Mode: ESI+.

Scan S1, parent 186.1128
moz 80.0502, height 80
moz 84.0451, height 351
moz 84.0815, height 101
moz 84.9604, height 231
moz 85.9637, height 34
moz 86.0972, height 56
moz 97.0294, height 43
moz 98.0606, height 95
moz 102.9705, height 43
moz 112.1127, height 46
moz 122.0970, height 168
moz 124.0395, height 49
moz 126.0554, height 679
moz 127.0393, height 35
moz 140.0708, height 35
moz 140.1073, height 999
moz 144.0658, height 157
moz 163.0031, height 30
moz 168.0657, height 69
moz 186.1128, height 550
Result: Composition C9H16NO3+; not identified further. Retention time: 3.7 min.
Peak formulas, by exact mass: m/z 186.1128 precursor; m/z 144.0658 C6H10NO3+; m/z 140.1073 C8H14NO+; m/z 126.0554 C6H8NO2+; m/z 124.0395 C6H6NO2+; m/z 122.0970 C8H12N+; m/z 112.1127 C7H14N+; m/z 98.0606 C5H8NO+; m/z 97.0294 C5H5O2+; m/z 86.0972 C5H12N+; m/z 84.0815 C5H10N+; m/z 84.0451 C4H6NO+; m/z 80.0502 C5H6N+

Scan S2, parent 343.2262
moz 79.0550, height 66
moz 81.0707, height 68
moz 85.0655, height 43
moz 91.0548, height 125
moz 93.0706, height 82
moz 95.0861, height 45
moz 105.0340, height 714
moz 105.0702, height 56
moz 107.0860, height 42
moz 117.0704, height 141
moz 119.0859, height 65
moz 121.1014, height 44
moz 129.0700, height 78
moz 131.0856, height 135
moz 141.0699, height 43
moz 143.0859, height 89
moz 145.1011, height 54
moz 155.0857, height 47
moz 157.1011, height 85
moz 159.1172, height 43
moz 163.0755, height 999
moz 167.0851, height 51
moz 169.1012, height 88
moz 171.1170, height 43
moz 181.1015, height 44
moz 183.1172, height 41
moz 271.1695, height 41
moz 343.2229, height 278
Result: Composition C22H31O3+; not identified further. Retention time: 9.5 min.
Peak formulas, by exact mass: m/z 271.1695 C18H23O2+; m/z 183.1172 C14H15+; m/z 181.1015 C14H13+; m/z 171.1170 C13H15+; m/z 169.1012 C13H13+; m/z 167.0851 C13H11+; m/z 163.0755 C10H11O2+; m/z 159.1172 C12H15+; m/z 157.1011 C12H13+; m/z 155.0857 C12H11+; m/z 145.1011 C11H13+; m/z 143.0859 C11H11+; m/z 141.0699 C11H9+; m/z 131.0856 C10H11+; m/z 129.0700 C10H9+; m/z 121.1014 C9H13+; m/z 119.0859 C9H11+; m/z 117.0704 C9H9+; m/z 107.0860 C8H11+; m/z 105.0702 C8H9+; m/z 105.0340 C7H5O+; m/z 95.0861 C7H11+; m/z 93.0706 C7H9+; m/z 91.0548 C7H7+; m/z 85.0655 C5H9O+; m/z 81.0707 C6H9+; m/z 79.0550 C6H7+

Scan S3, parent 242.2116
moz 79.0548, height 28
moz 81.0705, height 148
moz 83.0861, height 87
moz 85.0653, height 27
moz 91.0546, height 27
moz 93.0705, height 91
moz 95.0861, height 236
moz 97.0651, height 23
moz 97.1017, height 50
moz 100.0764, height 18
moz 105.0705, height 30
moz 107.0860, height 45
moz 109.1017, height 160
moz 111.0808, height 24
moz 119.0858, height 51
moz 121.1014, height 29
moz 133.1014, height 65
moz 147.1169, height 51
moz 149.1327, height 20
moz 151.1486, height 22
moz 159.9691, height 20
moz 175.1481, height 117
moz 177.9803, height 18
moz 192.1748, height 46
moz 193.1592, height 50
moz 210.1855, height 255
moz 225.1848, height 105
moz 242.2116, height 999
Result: Composition C14H28NO2+; not identified further. Retention time: 7.8 min.
Peak formulas, by exact mass: m/z 242.2116 precursor; m/z 225.1848 C14H25O2+; m/z 210.1855 C13H24NO+; m/z 193.1592 C13H21O+; m/z 192.1748 C13H22N+; m/z 175.1481 C13H19+; m/z 151.1486 C11H19+; m/z 149.1327 C11H17+; m/z 147.1169 C11H15+; m/z 133.1014 C10H13+; m/z 121.1014 C9H13+; m/z 119.0858 C9H11+; m/z 111.0808 C7H11O+; m/z 109.1017 C8H13+; m/z 107.0860 C8H11+; m/z 105.0705 C8H9+; m/z 100.0764 C5H10NO+; m/z 97.1017 C7H13+; m/z 97.0651 C6H9O+; m/z 95.0861 C7H11+; m/z 93.0705 C7H9+; m/z 91.0546 C7H7+; m/z 85.0653 C5H9O+; m/z 83.0861 C6H11+; m/z 81.0705 C6H9+; m/z 79.0548 C6H7+

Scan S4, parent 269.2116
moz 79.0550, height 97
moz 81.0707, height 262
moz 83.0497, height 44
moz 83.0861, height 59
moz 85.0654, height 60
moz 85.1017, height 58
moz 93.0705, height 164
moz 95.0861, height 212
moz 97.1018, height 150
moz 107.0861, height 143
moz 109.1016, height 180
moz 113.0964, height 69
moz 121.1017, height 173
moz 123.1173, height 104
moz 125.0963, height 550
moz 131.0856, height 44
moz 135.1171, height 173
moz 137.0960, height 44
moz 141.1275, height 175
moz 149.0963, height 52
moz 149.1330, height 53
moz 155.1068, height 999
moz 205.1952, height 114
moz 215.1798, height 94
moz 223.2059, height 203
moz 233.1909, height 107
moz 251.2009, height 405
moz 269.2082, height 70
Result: Composition C16H29O3+; not identified further. Retention time: 9.1 min.
Peak formulas, by exact mass: m/z 251.2009 C16H27O2+; m/z 233.1909 C16H25O+; m/z 223.2059 C15H27O+; m/z 215.1798 C16H23+; m/z 205.1952 C15H25+; m/z 155.1068 C9H15O2+; m/z 149.1330 C11H17+; m/z 141.1275 C9H17O+; m/z 137.0960 C9H13O+; m/z 135.1171 C10H15+; m/z 131.0856 C10H11+; m/z 125.0963 C8H13O+; m/z 123.1173 C9H15+; m/z 121.1017 C9H13+; m/z 113.0964 C7H13O+; m/z 109.1016 C8H13+; m/z 107.0861 C8H11+; m/z 97.1018 C7H13+; m/z 95.0861 C7H11+; m/z 93.0705 C7H9+; m/z 85.1017 C6H13+; m/z 85.0654 C5H9O+; m/z 83.0861 C6H11+; m/z 83.0497 C5H7O+; m/z 81.0707 C6H9+; m/z 79.0550 C6H7+

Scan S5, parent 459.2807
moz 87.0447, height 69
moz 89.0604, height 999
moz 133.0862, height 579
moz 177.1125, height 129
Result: Composition C20H43O11+; not identified further. Retention time: 3.7 min.
Peak formulas, by exact mass: m/z 177.1125 C8H17O4+; m/z 133.0862 C6H13O3+; m/z 89.0604 C4H9O2+; m/z 87.0447 C4H7O2+

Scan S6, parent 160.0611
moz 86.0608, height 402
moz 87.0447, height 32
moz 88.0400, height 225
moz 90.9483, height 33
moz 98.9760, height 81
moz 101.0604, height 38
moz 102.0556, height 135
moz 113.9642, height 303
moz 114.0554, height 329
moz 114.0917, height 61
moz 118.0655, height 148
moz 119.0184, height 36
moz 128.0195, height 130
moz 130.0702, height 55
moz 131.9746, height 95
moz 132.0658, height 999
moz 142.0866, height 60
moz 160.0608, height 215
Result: Composition C6H10NO4+; not identified further. Class: Carboxylic acids and derivatives. May be an in-source fragment. Retention time: 0.3 min.
Peak formulas, by exact mass: m/z 160.0608 precursor; m/z 132.0658 C5H10NO3+; m/z 114.0554 C5H8NO2+; m/z 102.0556 C4H8NO2+; m/z 88.0400 C3H6NO2+; m/z 86.0608 C4H8NO+

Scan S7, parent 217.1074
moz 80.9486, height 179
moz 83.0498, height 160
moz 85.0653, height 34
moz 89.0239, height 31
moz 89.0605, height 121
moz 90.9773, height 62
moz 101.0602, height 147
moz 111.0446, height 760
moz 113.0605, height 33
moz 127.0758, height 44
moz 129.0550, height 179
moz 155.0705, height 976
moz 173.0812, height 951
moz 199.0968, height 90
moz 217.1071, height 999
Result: Composition C10H17O5+; not identified further. Retention time: 3.8 min.
Peak formulas, by exact mass: m/z 217.1071 precursor; m/z 199.0968 C10H15O4+; m/z 173.0812 C8H13O4+; m/z 155.0705 C8H11O3+; m/z 129.0550 C6H9O3+; m/z 127.0758 C7H11O2+; m/z 111.0446 C6H7O2+; m/z 101.0602 C5H9O2+; m/z 89.0605 C4H9O2+; m/z 83.0498 C5H7O+

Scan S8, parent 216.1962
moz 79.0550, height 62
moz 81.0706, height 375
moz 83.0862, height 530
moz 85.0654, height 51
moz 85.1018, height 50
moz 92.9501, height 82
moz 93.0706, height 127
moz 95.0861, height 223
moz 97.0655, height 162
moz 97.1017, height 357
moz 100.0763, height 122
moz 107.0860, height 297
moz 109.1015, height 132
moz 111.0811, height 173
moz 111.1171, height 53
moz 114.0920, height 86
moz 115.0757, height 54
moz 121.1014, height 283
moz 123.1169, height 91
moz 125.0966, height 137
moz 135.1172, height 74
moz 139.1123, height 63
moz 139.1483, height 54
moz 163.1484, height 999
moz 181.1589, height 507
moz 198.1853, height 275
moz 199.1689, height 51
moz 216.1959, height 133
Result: Composition C12H26NO2+; not identified further. Retention time: 5.8 min.
Peak formulas, by exact mass: m/z 216.1959 precursor; m/z 199.1689 C12H23O2+; m/z 198.1853 C12H24NO+; m/z 181.1589 C12H21O+; m/z 163.1484 C12H19+; m/z 139.1483 C10H19+; m/z 139.1123 C9H15O+; m/z 135.1172 C10H15+; m/z 123.1169 C9H15+; m/z 121.1014 C9H13+; m/z 115.0757 C6H11O2+; m/z 114.0920 C6H12NO+; m/z 111.1171 C8H15+; m/z 111.0811 C7H11O+; m/z 109.1015 C8H13+; m/z 107.0860 C8H11+; m/z 100.0763 C5H10NO+; m/z 97.1017 C7H13+; m/z 97.0655 C6H9O+; m/z 95.0861 C7H11+; m/z 93.0706 C7H9+; m/z 85.1018 C6H13+; m/z 85.0654 C5H9O+; m/z 83.0862 C6H11+; m/z 81.0706 C6H9+; m/z 79.0550 C6H7+

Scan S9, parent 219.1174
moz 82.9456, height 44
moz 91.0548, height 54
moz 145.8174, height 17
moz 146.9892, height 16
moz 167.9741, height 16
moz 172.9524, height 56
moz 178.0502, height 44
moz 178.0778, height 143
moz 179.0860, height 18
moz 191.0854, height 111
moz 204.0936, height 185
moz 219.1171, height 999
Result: Composition C17H15+; not identified further. Retention time: 5.9 min.
Peak formulas, by exact mass: m/z 219.1171 precursor; m/z 204.0936 C16H12+•; m/z 191.0854 C15H11+; m/z 179.0860 C14H11+; m/z 178.0778 C14H10+•; m/z 91.0548 C7H7+
Candidates for C17H16O [M+H-H2O]+, with the chance of each: OCC1CC2c3ccccc3C1c1ccccc12: 0.11; OC1CC2c3ccccc3C(C1)c1ccccc12: 0.03; CC1(O)CC2c3ccccc3C1c1ccccc12 (in silico): 0.03; other: 0.83

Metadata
Organism or sample type: Mus musculus
MS platform: Q Exactive
Preparation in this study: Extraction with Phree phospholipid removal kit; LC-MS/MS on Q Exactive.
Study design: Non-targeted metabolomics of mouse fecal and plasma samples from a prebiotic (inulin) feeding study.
Extract: Phree phospholipid removal kit
Treatment: inulin prebiotic
Material: plasma
Project: Plasma and Fecal Samples
